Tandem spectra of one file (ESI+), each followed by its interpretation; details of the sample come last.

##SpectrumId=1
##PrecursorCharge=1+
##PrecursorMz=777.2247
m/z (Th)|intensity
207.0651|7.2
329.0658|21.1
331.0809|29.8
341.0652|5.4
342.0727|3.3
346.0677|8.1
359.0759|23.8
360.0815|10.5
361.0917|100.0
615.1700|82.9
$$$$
Not annotated. Retention 4.9 min.

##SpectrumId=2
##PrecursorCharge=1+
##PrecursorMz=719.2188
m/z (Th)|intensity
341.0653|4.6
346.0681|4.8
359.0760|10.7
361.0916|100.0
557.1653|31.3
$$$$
Likely formula C34H38O17 ([M+H]+, ion C34H39O17+). Estimated probability 0.71. Retention 5.3 min.
Peak formulas, by exact mass: 557.1653 = C28H29O12+ (C6H10O5 lost); 361.0916 = C18H17O8+; 359.0760 = C18H15O8+; 341.0653 = C18H13O7+

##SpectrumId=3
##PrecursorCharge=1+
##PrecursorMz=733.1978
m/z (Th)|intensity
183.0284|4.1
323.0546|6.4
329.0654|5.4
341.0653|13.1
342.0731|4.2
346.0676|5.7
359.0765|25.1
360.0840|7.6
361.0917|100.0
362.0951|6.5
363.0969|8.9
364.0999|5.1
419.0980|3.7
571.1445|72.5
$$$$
Formula C34H36O18 ([M+H]+), rings plus double bonds: 17. No structure assigned. Retention 5.3 min.
Peak formulas, by exact mass: 571.1445 = C28H27O13+ (C6H10O5 lost); 361.0917 = C18H17O8+; 359.0765 = C18H15O8+; 341.0653 = C18H13O7+; 329.0654 = C17H13O7+; 323.0546 = C18H11O6+; 183.0284 = C8H7O5+

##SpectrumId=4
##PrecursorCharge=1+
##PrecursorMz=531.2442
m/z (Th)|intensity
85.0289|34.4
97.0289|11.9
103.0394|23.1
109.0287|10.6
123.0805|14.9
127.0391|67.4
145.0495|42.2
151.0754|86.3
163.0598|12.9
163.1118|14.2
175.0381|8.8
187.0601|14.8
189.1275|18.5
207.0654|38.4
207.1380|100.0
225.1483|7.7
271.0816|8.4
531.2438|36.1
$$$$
Likely formula C25H38O12 ([M+H]+, ion C25H39O12+). Estimated probability 0.70. Retention 4.9 min.
Peak formulas, by exact mass: 531.2438 = C25H39O12+ (precursor); 271.0816 = C12H15O7+; 225.1483 = C13H21O3+; 207.1380 = C13H19O2+; 207.0654 = C11H11O4+; 189.1275 = C13H17O+; 187.0601 = C8H11O5+; 175.0381 = C10H7O3+; 163.1118 = C11H15O+; 163.0598 = C6H11O5+; 151.0754 = C9H11O2+; 145.0495 = C6H9O4+; 123.0805 = C8H11O+; 109.0287 = C6H5O2+; 103.0394 = C4H7O3+; 97.0289 = C5H5O2+; 85.0289 = C4H5O2+

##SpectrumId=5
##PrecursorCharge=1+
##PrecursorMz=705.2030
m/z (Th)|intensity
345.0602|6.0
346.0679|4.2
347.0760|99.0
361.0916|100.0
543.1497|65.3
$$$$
Likely formula C33H36O17 ([M+H]+, ion C33H37O17+). Class: Flavonoids. Estimated probability 0.91. Retention 4.9 min.
Peak formulas, by exact mass: 543.1497 = C27H27O12+ (C6H10O5 lost); 361.0916 = C18H17O8+; 347.0760 = C17H15O8+; 345.0602 = C17H13O8+

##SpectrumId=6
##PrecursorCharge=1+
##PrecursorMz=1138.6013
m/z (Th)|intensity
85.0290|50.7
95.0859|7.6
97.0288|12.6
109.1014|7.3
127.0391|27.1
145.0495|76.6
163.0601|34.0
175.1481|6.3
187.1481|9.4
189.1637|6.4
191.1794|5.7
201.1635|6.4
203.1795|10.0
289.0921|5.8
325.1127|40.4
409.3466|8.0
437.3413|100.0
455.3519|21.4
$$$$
Likely formula C54H88O24 ([M+NH4]+, ion C54H92NO24+). Estimated probability 0.96. Retention 5.1 min.
Peak formulas, by exact mass: 455.3519 = C30H47O3+; 437.3413 = C30H45O2+; 409.3466 = C29H45O+; 325.1127 = C12H21O10+; 289.0921 = C12H17O8+; 203.1795 = C15H23+; 201.1635 = C15H21+; 191.1794 = C14H23+; 189.1637 = C14H21+; 187.1481 = C14H19+; 175.1481 = C13H19+; 163.0601 = C6H11O5+; 145.0495 = C6H9O4+; 109.1014 = C8H13+; 97.0288 = C5H5O2+; 95.0859 = C7H11+; 85.0290 = C4H5O2+

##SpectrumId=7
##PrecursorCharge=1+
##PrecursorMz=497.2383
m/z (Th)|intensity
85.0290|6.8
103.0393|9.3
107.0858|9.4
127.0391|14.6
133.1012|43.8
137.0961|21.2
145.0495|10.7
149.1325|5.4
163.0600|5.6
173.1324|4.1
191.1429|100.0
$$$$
The ion is C25H37O10+. Estimated probability 1.00. Retention 5.0 min.
Peak formulas, by exact mass: 191.1429 = C13H19O+; 173.1324 = C13H17+; 163.0600 = C6H11O5+; 149.1325 = C11H17+; 145.0495 = C6H9O4+; 137.0961 = C9H13O+; 133.1012 = C10H13+; 107.0858 = C8H11+; 103.0393 = C4H7O3+; 85.0290 = C4H5O2+

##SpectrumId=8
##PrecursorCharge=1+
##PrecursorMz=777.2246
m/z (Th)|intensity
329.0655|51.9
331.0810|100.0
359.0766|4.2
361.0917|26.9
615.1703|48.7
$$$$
Not annotated. Retention 4.9 min.

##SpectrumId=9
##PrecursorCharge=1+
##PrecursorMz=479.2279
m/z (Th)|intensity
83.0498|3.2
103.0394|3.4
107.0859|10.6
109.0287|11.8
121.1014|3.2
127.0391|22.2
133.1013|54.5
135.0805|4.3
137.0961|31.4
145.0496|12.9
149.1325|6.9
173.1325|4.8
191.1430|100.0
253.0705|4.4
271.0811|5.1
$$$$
The ion is C25H35O9+. Estimated probability 0.94. Retention 5.2 min.
Peak formulas, by exact mass: 271.0811 = C12H15O7+; 253.0705 = C12H13O6+; 191.1430 = C13H19O+; 173.1325 = C13H17+; 149.1325 = C11H17+; 145.0496 = C6H9O4+; 137.0961 = C9H13O+; 135.0805 = C9H11O+; 133.1013 = C10H13+; 109.0287 = C6H5O2+; 107.0859 = C8H11+

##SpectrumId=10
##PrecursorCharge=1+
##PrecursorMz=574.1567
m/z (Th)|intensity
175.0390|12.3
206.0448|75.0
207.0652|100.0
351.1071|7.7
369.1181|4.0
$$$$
Likely formula C27H27NO13 ([M+H]+, ion C27H28NO13+). Class: Organooxygen compounds. Estimated probability 0.98. Retention 4.8 min.
Peak formulas, by exact mass: 351.1071 = C17H19O8+; 207.0652 = C11H11O4+; 206.0448 = C10H8NO4+; 175.0390 = C10H7O3+

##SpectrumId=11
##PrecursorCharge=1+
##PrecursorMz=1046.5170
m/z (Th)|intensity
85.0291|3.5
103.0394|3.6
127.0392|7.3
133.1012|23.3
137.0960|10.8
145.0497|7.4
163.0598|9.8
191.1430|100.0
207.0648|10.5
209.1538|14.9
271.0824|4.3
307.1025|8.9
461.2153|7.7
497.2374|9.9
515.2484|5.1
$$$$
The ion is C50H80NO22+. This ion alone may not settle the call. Estimated probability 0.91. Retention 5.2 min.
Peak formulas, by exact mass: 515.2484 = C25H39O11+; 497.2374 = C25H37O10+; 307.1025 = C12H19O9+; 271.0824 = C12H15O7+; 209.1538 = C13H21O2+; 207.0648 = C11H11O4+; 191.1430 = C13H19O+; 163.0598 = C6H11O5+; 145.0497 = C6H9O4+; 137.0960 = C9H13O+; 133.1012 = C10H13+

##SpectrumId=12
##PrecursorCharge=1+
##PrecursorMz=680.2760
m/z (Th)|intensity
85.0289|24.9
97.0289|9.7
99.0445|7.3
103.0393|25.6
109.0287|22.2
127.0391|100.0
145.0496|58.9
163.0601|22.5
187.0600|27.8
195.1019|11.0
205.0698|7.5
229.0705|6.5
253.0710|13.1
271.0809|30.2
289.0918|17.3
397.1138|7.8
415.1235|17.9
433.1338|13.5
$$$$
Likely formula C29H42O17 ([M+NH4]+, ion C29H46NO17+). Class: Saccharolipids. Estimated probability 0.98. Retention 4.9 min.
Peak formulas, by exact mass: 433.1338 = C18H25O12+; 415.1235 = C18H23O11+; 397.1138 = C18H21O10+; 289.0918 = C12H17O8+; 271.0809 = C12H15O7+; 253.0710 = C12H13O6+; 229.0705 = C10H13O6+; 205.0698 = C8H13O6+; 195.1019 = C11H15O3+; 187.0600 = C8H11O5+; 163.0601 = C6H11O5+; 145.0496 = C6H9O4+; 109.0287 = C6H5O2+; 103.0393 = C4H7O3+; 99.0445 = C5H7O2+; 97.0289 = C5H5O2+; 85.0289 = C4H5O2+

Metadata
Sample origin: Clusia rosea
MS platform: Orbitrap Fusion
Material: leaf
Setting: botanical garden, adult live plants
Dataset: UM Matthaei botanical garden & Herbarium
